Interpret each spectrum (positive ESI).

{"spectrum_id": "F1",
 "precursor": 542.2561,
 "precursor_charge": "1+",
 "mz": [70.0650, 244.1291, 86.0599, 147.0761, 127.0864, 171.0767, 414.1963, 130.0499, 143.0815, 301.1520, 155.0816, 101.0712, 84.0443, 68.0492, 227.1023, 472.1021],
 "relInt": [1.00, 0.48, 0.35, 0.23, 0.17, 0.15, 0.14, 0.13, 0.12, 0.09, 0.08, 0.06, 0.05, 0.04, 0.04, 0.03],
 "label": ["C4H8N+", "C10H18N3O4+", "C4H8NO+", "C5H11N2O3+", "C6H11N2O+", "C7H11N2O3+", "", "C5H8NO3+", "C6H11N2O2+", "", "C7H11N2O2+", "C4H9N2O+", "C4H6NO+", "C4H6N+", "", ""]}
Interpretation: Likely formula C22H35N7O9 ([M+H]+, ion C22H36N7O9+). Retention 694 s. CE 50.

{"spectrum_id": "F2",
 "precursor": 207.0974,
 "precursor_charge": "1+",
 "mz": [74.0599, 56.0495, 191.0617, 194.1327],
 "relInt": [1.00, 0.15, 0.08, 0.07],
 "label": ["C3H8NO+", "C3H6N+", "", ""]}
Interpretation: Composition C7H15N2O5+; not identified further. Class: Carboxylic acids and derivatives. Retention 694 s. CE 50.

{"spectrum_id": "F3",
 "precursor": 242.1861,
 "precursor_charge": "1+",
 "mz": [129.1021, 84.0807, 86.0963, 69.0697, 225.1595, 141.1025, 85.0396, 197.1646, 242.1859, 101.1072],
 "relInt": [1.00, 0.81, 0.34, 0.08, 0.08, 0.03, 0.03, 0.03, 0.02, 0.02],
 "label": ["C6H13N2O+", "C5H10N+", "C5H12N+", "", "C12H21N2O2+ (NH3 lost)", "", "", "C11H21N2O+ (CH3NO lost)", "C12H24N3O2+ precursor", "C5H13N2+"]}
Interpretation: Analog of H-Lys-Leu-OH (CC(C)CC(NC(=O)C(N)CCCCN)C(=O)O); mass difference -18.0106, -H2O. Ion formula C12H24N3O2+. Reads as water lost: an anhydro form, or an in-source dehydration ion of the same compound. The scaffold is a hypothesis. Retention 695 s. CE 50.

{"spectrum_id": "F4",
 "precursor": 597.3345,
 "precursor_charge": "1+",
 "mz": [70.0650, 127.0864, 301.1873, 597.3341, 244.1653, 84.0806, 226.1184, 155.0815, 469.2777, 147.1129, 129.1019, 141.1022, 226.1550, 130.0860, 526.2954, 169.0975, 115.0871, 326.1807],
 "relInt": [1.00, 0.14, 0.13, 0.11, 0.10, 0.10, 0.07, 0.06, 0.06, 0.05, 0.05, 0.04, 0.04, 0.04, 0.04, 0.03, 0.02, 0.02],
 "label": ["C4H8N+", "C6H11N2O+", "", "C26H45N8O8+ precursor", "C11H22N3O3+", "C5H10N+", "C10H16N3O3+", "C7H11N2O2+", "", "C6H15N2O2+", "C6H13N2O+", "C7H13N2O+", "", "", "", "", "", ""]}
Interpretation: Likely formula C26H44N8O8 ([M+H]+, ion C26H45N8O8+). Class: Polypeptides. Retention 696 s. CE 50.
Candidates for C26H44N8O8 [M+H]+, with the chance of each: 0.19 CC(N)C(=O)NCC(=O)N1CCCC1C(=O)NC(C)C(=O)NCC(=O)N1CCCC1C(=O)NC(CCCCN)C(=O)O (in silico); 0.81 other

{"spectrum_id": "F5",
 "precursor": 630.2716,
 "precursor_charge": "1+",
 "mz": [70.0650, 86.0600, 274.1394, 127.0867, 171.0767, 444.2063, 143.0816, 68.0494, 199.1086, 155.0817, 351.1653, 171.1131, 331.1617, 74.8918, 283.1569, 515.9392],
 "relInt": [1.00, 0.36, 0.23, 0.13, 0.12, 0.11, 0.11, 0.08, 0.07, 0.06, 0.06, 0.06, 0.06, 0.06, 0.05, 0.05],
 "label": ["C4H8N+", "C4H8NO+", "C11H20N3O5+", "C6H11N2O+", "C7H11N2O3+", "C17H34NO12+", "C6H11N2O2+", "C4H6N+", "", "C7H11N2O2+", "", "C8H15N2O2+", "C13H23N4O6+", "", "", ""]}
Interpretation: Likely formula C25H39N7O12 ([M+H]+, ion C25H40N7O12+). Class: Polypeptides. Retention 696 s. CE 50.

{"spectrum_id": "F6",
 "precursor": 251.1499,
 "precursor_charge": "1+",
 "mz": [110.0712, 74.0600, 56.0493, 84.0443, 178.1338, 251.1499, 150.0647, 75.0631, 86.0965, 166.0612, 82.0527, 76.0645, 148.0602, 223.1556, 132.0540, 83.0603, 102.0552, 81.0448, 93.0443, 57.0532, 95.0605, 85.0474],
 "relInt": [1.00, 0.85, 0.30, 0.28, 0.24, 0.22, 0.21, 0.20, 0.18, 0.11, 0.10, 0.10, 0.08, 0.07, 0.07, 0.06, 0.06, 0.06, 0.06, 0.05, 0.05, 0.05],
 "label": ["C5H8N3+", "C3H8NO+", "C3H6N+", "C4H6NO+", "C10H16N3+ (C2H3NO2 lost)", "C12H19N4O2+ precursor", "", "", "C5H12N+", "C7H8N3O2+ (C5H11N lost)", "", "", "", "C11H19N4O+ (CO lost)", "", "C4H7N2+", "C4H8NO2+", "C4H5N2+", "C5H5N2+", "", "C5H7N2+", ""]}
Interpretation: Composition C12H19N4O2+; not identified further. Retention 697 s. CE 50.
Candidates for C12H18N4O2 [M+H]+, with the chance of each: 0.26 Cyclo(histidyl-leucyl), CC(C)CC1NC(=O)C(Cc2cnc[nH]2)NC1=O; 0.74 other

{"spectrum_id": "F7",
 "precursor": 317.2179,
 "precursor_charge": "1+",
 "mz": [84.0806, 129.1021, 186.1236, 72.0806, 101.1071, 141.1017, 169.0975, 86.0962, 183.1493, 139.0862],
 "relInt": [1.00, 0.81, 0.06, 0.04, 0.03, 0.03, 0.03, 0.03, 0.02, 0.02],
 "label": ["C5H10N+", "C6H13N2O+", "C8H16N3O2+", "", "", "", "", "", "", ""]}
Interpretation: Likely formula C14H28N4O4 ([M+H]+, ion C14H29N4O4+). Class: Polypeptides. Retention 698 s. CE 50.

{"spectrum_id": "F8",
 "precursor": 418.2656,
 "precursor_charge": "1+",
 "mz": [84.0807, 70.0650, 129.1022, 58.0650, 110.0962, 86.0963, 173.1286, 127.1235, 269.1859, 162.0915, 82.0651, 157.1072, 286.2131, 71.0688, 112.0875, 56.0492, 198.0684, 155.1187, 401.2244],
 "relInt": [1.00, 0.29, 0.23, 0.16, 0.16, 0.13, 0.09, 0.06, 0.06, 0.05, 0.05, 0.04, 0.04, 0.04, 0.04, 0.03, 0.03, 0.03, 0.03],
 "label": ["C5H10N+", "C4H8N+", "C6H13N2O+", "C3H8N+", "C7H12N+", "C5H12N+", "C8H17N2O2+", "C7H15N2+", "C14H25N2O3+", "C10H12NO+", "C5H8N+", "", "", "", "", "", "", "", ""]}
Interpretation: Likely formula C18H35N5O6 ([M+H]+, ion C18H36N5O6+). Class: Polypeptides. Retention 698 s. CE 50.
Candidates for C18H35N5O6 [M+H]+, with the chance of each: 0.07 CC(C)CC(NC(=O)C(NC(=O)CNC(=O)C(N)CCCCN)C(C)O)C(=O)O (in silico); 0.03 CCC(C)C(NC(=O)C(NC(=O)CNC(=O)C(N)CCCCN)C(C)O)C(=O)O (in silico); 0.90 other

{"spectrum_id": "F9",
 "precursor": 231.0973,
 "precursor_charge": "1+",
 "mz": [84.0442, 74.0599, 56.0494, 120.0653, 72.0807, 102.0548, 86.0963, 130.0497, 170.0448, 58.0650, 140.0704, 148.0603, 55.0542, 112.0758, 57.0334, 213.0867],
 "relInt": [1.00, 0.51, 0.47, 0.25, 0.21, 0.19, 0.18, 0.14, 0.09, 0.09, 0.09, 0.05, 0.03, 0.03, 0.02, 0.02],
 "label": ["C4H6NO+", "C3H8NO+", "C3H6N+", "C4H10NO3+", "C4H10N+", "C4H8NO2+", "C5H12N+", "C5H8NO3+", "C7H8NO4+ (C2H7NO lost)", "C3H8N+", "C7H10NO2+ (C2H5NO3 lost)", "C5H10NO4+ (C4H5NO lost)", "", "", "", ""]}
Interpretation: Composition C9H15N2O5+; not identified further. Class: Carboxylic acids and derivatives. Retention 700 s. CE 50.

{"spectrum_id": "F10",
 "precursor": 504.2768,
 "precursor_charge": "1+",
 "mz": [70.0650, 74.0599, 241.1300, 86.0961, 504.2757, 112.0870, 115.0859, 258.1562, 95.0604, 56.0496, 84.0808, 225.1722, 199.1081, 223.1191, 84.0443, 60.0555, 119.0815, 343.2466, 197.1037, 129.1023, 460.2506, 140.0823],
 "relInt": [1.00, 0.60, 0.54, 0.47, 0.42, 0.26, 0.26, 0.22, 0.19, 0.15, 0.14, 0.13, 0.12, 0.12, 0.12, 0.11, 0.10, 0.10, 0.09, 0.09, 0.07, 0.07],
 "label": ["C4H8N+", "C3H8NO+", "C10H17N4O3+", "C5H12N+", "C20H38N7O8+ precursor", "C5H10N3+", "C5H11N2O+", "C10H20N5O3+", "C5H7N2+", "C3H6N+", "C5H10N+", "", "C9H15N2O3+", "C10H15N4O2+", "C4H6NO+", "", "C4H11N2O2+", "", "C8H13N4O2+", "C6H13N2O+", "C18H34N7O7+ (C2H4O lost)", "C6H10N3O+"]}
Interpretation: Likely formula C20H37N7O8 ([M+H]+, ion C20H38N7O8+). Class: Carboxylic acids and derivatives. Retention 700 s. CE 50.

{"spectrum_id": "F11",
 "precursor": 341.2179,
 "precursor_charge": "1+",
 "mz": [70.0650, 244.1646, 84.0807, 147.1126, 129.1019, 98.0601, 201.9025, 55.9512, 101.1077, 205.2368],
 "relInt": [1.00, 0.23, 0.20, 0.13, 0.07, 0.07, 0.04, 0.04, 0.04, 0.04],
 "label": ["C4H8N+ pyrrolinium (proline/pyrrolidine immonium)", "C11H22N3O3+ (piece *N1CCCC1C(=O)NC(CCCCN)C(=O)O)", "C5H10N+", "C6H15N2O2+ (piece *NC(CCCCN)C(=O)O)", "C6H13N2O+", "C5H8NO+ (piece *C(=O)C1CCCN1)", "", "", "C5H13N2+", ""]}
Interpretation: Level 2: prolylprolyllysine | C16H28N4O4 | [M+H]+ | NCCCCC(NC(=O)C1CCCN1C(=O)C1CCCN1)C(=O)O. Retention 700 s. CE 50.

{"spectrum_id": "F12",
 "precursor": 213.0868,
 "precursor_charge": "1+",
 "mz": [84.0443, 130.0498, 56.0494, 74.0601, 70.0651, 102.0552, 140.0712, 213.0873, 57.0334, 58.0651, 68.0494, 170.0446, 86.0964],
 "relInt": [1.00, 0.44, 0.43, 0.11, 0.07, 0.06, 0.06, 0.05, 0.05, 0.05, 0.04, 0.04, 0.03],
 "label": ["C4H6NO+", "C5H8NO3+ (C4H5NO lost)", "C3H6N+", "C3H8NO+", "C4H8N+", "C4H8NO2+", "C7H10NO2+ (C2H3NO2 lost)", "C9H13N2O4+ precursor", "C3H5O+", "C3H8N+", "C4H6N+", "", ""]}
Interpretation: Composition C9H13N2O4+; not identified further. Class: Carboxylic acids and derivatives. Retention 702 s. CE 50.

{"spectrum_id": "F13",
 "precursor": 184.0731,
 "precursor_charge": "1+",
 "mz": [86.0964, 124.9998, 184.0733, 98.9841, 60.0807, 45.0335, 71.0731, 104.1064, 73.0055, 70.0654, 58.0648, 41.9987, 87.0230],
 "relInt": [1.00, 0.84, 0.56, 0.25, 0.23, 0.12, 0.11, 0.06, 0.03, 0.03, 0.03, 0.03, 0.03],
 "label": ["C5H12N+ (H3PO4 lost)", "C2H6O4P+ (C3H9N lost)", "C5H15NO4P+ precursor", "H4O4P+ (C5H11N lost)", "C3H10N+", "C2H5O+", "", "C5H14NO+ (HPO3 lost)", "", "", "", "", ""]}
Interpretation: Composition C5H15NO4P+; not identified further. Retention 702 s. CE 50.

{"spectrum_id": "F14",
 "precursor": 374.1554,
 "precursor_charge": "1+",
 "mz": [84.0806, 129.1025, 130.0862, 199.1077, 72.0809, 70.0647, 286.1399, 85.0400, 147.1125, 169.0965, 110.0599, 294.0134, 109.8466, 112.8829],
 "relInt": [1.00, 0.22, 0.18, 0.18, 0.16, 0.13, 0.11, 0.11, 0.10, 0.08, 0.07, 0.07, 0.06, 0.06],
 "label": ["C5H10N+", "C6H13N2O+", "C6H12NO2+", "C9H15N2O3+", "C4H10N+", "C4H8N+", "C12H20N3O5+ (C3H4O3 lost)", "C3H5N2O+", "C6H15N2O2+", "C8H13N2O2+", "C6H8NO+", "", "", ""]}
Interpretation: Ion formula probably C15H24N3O8+. Retention 703 s. CE 50.

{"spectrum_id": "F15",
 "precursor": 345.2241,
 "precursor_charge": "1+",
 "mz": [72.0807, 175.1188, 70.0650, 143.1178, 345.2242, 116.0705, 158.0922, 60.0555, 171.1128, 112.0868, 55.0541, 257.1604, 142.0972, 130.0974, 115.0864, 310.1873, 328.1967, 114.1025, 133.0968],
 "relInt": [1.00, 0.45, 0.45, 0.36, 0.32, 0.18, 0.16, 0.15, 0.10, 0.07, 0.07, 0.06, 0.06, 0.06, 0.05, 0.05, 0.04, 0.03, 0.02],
 "label": ["C4H10N+", "C6H15N4O2+", "C4H8N+", "C7H15N2O+", "C14H29N6O4+ precursor", "C5H10NO2+", "C6H12N3O2+", "", "C8H15N2O2+", "C5H10N3+", "C4H7+", "C11H21N4O3+ (C3H8N2O lost)", "C6H12N3O+", "C5H12N3O+", "C5H11N2O+", "C14H24N5O3+ (H2O + NH3 lost)", "", "", ""]}
Interpretation: Likely formula C14H28N6O4 ([M+H]+, ion C14H29N6O4+). Retention 703 s. CE 50.
Candidates for C14H28N6O4 [M+H]+, with the chance of each: 0.38 alanylvalylarginine, CC(N)C(=O)NC(C(=O)NC(CCCN=C(N)N)C(=O)O)C(C)C; 0.62 other

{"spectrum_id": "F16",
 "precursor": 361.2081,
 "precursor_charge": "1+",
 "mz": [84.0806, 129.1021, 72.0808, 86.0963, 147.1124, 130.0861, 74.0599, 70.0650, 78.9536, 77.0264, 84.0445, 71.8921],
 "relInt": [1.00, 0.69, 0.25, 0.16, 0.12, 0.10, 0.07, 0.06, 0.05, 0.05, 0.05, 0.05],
 "label": ["C5H10N+", "C6H13N2O+", "C4H10N+", "C5H12N+", "C6H15N2O2+", "C6H12NO2+", "C3H8NO+", "C4H8N+", "", "", "C4H6NO+", ""]}
Interpretation: Likely formula C15H28N4O6 ([M+H]+, ion C15H29N4O6+). Class: Polypeptides. Retention 706 s. CE 50.

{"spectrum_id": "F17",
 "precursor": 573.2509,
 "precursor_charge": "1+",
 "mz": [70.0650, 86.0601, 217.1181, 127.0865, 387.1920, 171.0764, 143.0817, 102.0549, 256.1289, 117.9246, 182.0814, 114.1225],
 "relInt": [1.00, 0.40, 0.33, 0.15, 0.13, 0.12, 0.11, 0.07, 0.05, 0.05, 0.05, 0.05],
 "label": ["C4H8N+", "C4H8NO+", "C9H17N2O4+", "C6H11N2O+", "C21H27N2O5+", "C7H11N2O3+", "C6H11N2O2+", "C4H8NO2+", "C11H18N3O4+", "", "C9H12NO3+", ""]}
Interpretation: Likely formula C23H36N6O11 ([M+H]+, ion C23H37N6O11+). Retention 706 s. CE 50.

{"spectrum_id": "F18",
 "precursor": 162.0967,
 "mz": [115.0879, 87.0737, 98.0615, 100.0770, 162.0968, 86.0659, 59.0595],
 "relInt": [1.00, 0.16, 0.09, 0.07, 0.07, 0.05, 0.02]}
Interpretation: No annotation. Retention 706 s. CE 50.

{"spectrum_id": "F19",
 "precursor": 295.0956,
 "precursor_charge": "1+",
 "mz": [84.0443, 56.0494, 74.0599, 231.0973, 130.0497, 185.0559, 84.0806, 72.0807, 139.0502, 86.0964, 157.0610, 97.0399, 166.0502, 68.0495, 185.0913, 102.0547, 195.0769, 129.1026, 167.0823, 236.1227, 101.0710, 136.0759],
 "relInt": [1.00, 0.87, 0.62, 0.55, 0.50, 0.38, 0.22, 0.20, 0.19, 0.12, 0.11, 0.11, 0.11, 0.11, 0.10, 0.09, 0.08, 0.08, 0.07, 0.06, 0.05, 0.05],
 "label": ["C4H6NO+", "C3H6N+", "C3H8NO+", "C9H15N2O5+ (CH4OS lost)", "C5H8NO3+", "C7H9N2O4+", "C5H10N+", "C4H10N+", "C6H7N2O2+", "C5H12N+", "C6H9N2O3+", "C4H5N2O+", "C8H8NO3+", "C4H6N+", "C8H13N2O3+", "C4H8NO2+", "C9H11N2O3+", "C6H13N2O+", "C8H11N2O2+", "", "C4H9N2O+", "C8H10NO+"]}
Interpretation: Likely formula C10H18N2O6S ([M+H]+, ion C10H19N2O6S+). Class: Carboxylic acids and derivatives. Retention 707 s. CE 50.
Candidates for C10H18N2O6S [M+H]+, with the chance of each: 0.10 C[S+]([O-])CCC(NC(=O)C(N)CCC(=O)O)C(=O)O; 0.05 CS(=O)CCC(N)C(=O)NC(CCC(=O)O)C(=O)O (in silico); 0.85 other

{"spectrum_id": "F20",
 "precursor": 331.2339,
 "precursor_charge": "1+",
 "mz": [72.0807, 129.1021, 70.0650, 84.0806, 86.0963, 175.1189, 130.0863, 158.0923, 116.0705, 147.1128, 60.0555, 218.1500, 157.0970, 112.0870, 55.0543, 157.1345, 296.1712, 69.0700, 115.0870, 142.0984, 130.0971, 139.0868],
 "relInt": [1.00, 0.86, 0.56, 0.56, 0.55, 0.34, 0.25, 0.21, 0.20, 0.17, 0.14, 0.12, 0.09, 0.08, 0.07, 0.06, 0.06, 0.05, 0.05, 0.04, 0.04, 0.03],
 "label": ["C4H10N+", "C6H13N2O+", "C4H8N+", "C5H10N+", "C5H12N+", "C6H15N4O2+", "C6H12NO2+", "C6H12N3O2+", "C5H10NO2+", "C6H15N2O2+", "", "C9H20N3O3+", "C7H13N2O2+", "C5H10N3+", "C4H7+", "", "", "C5H9+", "C5H11N2O+", "", "", ""]}
Interpretation: Likely formula C15H30N4O4 ([M+H]+, ion C15H31N4O4+). Retention 707 s. CE 50.

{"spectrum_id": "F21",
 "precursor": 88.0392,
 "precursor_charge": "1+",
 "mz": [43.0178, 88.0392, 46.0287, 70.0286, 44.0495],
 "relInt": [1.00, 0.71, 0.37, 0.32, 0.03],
 "label": ["C2H3O+ (CH3NO lost)", "C3H6NO2+ precursor", "CH4NO+ (C2H2O lost)", "C3H4NO+ (H2O lost)", ""]}
Interpretation: Composition C3H6NO2+; not identified further. Possibly formed in the source. Retention 709 s. CE 50.

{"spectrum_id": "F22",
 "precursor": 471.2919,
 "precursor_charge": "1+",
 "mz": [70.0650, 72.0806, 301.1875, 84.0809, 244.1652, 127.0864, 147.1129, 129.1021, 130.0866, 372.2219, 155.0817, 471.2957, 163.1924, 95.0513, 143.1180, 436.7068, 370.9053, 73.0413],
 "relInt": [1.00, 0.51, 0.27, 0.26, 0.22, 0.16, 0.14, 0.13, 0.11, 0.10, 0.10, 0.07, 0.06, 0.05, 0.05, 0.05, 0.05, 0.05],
 "label": ["C4H8N+", "C4H10N+", "C13H25N4O4+", "C5H10N+", "C11H22N3O3+", "C6H11N2O+", "C6H15N2O2+", "C6H13N2O+", "C6H12NO2+", "", "C7H11N2O2+", "C21H39N6O6+ precursor", "", "", "C7H15N2O+", "", "", ""]}
Interpretation: Likely formula C21H38N6O6 ([M+H]+, ion C21H39N6O6+). Class: Polypeptides. Retention 709 s. CE 50.
Candidates for C21H38N6O6 [M+H]+, with the chance of each: 0.20 CC(NC(=O)C(N)C(C)C)C(=O)NCC(=O)N1CCCC1C(=O)NC(CCCCN)C(=O)O (in silico); 0.80 other

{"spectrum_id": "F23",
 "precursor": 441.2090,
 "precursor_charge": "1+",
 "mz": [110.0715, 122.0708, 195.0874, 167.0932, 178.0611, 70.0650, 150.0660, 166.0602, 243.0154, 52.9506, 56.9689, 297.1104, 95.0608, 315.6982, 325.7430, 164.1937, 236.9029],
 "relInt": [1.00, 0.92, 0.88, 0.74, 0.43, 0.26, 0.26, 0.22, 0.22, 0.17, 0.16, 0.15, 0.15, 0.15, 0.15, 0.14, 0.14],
 "label": ["C5H8N3+", "C6H8N3+", "C8H11N4O2+", "C7H11N4O+", "C8H8N3O2+", "C4H8N+", "C7H8N3O+", "C7H8N3O2+", "", "", "", "C16H15N3O3+•", "C5H7N2+", "", "", "", ""]}
Interpretation: Likely formula C18H28N6O7 ([M+H]+, ion C18H29N6O7+). Retention 710 s. CE 50.

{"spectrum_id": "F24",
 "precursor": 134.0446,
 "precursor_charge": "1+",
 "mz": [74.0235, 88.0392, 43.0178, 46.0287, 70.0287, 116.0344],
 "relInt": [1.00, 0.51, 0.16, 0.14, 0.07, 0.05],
 "label": ["C2H4NO2+ (C2H4O2 lost)", "C3H6NO2+ (CH2O2 lost)", "C2H3O+ (C2H5NO3 lost)", "CH4NO+ (C3H4O3 lost)", "C3H4NO+ (CH2O2 + H2O lost)", "C4H6NO3+ (H2O lost)"]}
Interpretation: Aspartic acid, C4H7NO4, [M+H]+, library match (level 2). SMILES NC(CC(=O)O)C(=O)O. Retention 712 s. CE 50.

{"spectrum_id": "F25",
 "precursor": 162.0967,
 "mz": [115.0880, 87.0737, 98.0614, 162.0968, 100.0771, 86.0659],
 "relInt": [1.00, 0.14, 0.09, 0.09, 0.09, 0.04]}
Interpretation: Unassigned. Retention 712 s. CE 50.

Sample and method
Organism or sample type: Escherichia coli
Instrument: Thermo Orbitrap Exploris 240
Material: culture supernatant
Strain: clinical isolate
Time: 2 h
Dose: 4x MIC
Data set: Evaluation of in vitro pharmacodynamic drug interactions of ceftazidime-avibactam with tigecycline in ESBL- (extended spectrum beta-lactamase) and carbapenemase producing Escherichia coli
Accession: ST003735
